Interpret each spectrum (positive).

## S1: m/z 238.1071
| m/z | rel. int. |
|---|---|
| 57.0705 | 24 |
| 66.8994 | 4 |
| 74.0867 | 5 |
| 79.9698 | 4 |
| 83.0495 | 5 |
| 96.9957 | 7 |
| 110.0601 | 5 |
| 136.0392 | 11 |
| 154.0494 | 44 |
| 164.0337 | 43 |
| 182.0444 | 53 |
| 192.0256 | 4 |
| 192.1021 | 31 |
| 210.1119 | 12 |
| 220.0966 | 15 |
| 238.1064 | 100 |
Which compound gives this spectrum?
C12H16NO4+; most likely C12H15NO4 as [M+H]+. No structure assigned. Class: Benzene and substituted derivatives. Confidence 0.95. Retention 7.9 min.
Peaks: 238.1064 C12H16NO4+ precursor | 220.0966 C12H14NO3+ (H2O lost) | 210.1119 C11H16NO3+ (CO lost) | 192.1021 C11H14NO2+ (CH2O2 lost) | 182.0444 C8H8NO4+ (C4H8 lost) | 164.0337 C8H6NO3+ (C4H10O lost) | 154.0494 C7H8NO3+ (C5H8O lost) | 136.0392 C7H6NO2+ (C5H10O2 lost) | 110.0601 C6H8NO+ (C6H8O3 lost) | 83.0495 C5H7O+ (C7H9NO3 lost) | 57.0705 C4H9+ (C8H7NO4 lost)

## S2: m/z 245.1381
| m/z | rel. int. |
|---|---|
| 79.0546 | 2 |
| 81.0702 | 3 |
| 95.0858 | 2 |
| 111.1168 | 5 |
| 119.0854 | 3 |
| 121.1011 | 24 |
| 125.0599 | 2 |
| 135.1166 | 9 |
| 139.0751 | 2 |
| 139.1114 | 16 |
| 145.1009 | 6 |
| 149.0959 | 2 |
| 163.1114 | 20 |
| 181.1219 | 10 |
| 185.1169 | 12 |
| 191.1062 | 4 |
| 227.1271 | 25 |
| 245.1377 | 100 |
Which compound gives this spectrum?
C12H21O5+; most likely C12H20O5 as [M+H]+. No structure assigned. Confidence 0.93. Retention 8.0 min.
Peaks: 245.1377 C12H21O5+ precursor | 227.1271 C12H19O4+ (H2O lost) | 191.1062 C12H15O2+ (3 H2O lost) | 185.1169 C10H17O3+ (C2H4O2 lost) | 181.1219 C11H17O2+ (CH2O2 + H2O lost) | 163.1114 C11H15O+ (CH6O4 lost) | 149.0959 C10H13O+ (C2H8O4 lost) | 145.1009 C11H13+ (CH8O5 lost) | 139.1114 C9H15O+ (C3H6O4 lost) | 139.0751 C8H11O2+ (C4H10O3 lost) | 135.1166 C10H15+ (C2H6O5 lost) | 125.0599 C7H9O2+ (C5H12O3 lost) | 121.1011 C9H13+ (C3H8O5 lost) | 119.0854 C9H11+ (C3H10O5 lost) | 111.1168 C8H15+ (C4H6O5 lost) | 95.0858 C7H11+ (C5H10O5 lost) | 81.0702 C6H9+ (C6H12O5 lost) | 79.0546 C6H7+ (C6H14O5 lost)
Structure candidates for C12H20O5 [M+H]+, most likely first: Pandangolide 1a, CC1CCCCCC(O)C(=O)C(O)CC(=O)O1 9% | 6-[5-(carboxymethyl)oxolan-2-yl]hexanoic acid, O=C(O)CCCCCC1CCC(CC(=O)O)O1 5% | O=C(O)CCCCCCCC1OC(=O)CC1O 3% | something else 83%

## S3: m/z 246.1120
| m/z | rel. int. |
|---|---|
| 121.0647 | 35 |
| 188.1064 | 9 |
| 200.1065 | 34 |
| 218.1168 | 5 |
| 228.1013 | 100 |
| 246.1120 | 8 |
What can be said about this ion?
Ion formula C14H16NO3+; adduct and structure open. Confidence 1.00. Retention 8.0 min.
Peaks: 246.1120 C14H16NO3+ precursor | 228.1013 C14H14NO2+ (H2O lost) | 218.1168 C13H16NO2+ (CO lost) | 200.1065 C13H14NO+ (CH2O2 lost) | 188.1064 C12H14NO+ (C2H2O2 lost) | 121.0647 C8H9O+ (C6H7NO2 lost)

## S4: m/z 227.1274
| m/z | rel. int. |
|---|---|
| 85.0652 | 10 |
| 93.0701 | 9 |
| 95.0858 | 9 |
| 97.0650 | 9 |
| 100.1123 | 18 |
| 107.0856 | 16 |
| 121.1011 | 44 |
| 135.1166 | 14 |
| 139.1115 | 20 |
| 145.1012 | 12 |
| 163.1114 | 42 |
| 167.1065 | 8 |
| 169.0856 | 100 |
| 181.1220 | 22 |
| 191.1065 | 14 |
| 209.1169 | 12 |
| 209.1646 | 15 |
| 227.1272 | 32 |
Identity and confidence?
C12H19O4+; most likely C12H18O4 as [M+H]+. No structure assigned. Confidence 0.89. Retention 8.1 min.
Peaks: 227.1272 C12H19O4+ precursor | 209.1169 C12H17O3+ (H2O lost) | 191.1065 C12H15O2+ (2 H2O lost) | 181.1220 C11H17O2+ (CH2O2 lost) | 169.0856 C9H13O3+ (C3H6O lost) | 167.1065 C10H15O2+ (C2H4O2 lost) | 163.1114 C11H15O+ (CH2O2 + H2O lost) | 145.1012 C11H13+ (CH6O4 lost) | 139.1115 C9H15O+ (C3H4O3 lost) | 135.1166 C10H15+ (C2H4O4 lost) | 121.1011 C9H13+ (C3H6O4 lost) | 107.0856 C8H11+ (C4H8O4 lost) | 97.0650 C6H9O+ (C6H10O3 lost) | 95.0858 C7H11+ (C5H8O4 lost) | 93.0701 C7H9+ (C5H10O4 lost) | 85.0652 C5H9O+ (C7H10O3 lost)

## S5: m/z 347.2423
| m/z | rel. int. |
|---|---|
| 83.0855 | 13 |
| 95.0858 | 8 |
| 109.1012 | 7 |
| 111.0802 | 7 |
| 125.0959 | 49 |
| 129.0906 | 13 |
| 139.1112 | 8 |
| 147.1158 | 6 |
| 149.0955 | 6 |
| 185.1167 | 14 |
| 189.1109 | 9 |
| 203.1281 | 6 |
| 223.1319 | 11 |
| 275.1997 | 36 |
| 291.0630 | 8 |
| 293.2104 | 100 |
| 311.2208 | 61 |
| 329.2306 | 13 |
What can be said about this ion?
C18H35O6+; most likely C18H34O6 as [M+H]+. No structure assigned. Confidence 0.97. Retention 8.1 min.
Peaks: 311.2208 C18H31O4+ (2 H2O lost) | 293.2104 C18H29O3+ (3 H2O lost) | 275.1997 C18H27O2+ (H8O4 lost) | 203.1281 C10H19O4+ (C8H16O2 lost) | 185.1167 C10H17O3+ (C8H18O3 lost) | 149.0955 C10H13O+ (C8H22O5 lost) | 147.1158 C11H15+ | 139.1112 C9H15O+ | 129.0906 C7H13O2+ | 125.0959 C8H13O+ | 111.0802 C7H11O+ | 109.1012 C8H13+ | 95.0858 C7H11+ | 83.0855 C6H11+

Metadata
Source: Solanum swartzianum
MS platform: Q Exactive Plus
Preparation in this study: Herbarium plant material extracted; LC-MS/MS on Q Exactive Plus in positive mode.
Material: herbarium plant specimen
Method: positive mode, Q Exactive Plus
Title: RFA Herbarium Solanum samples 2018
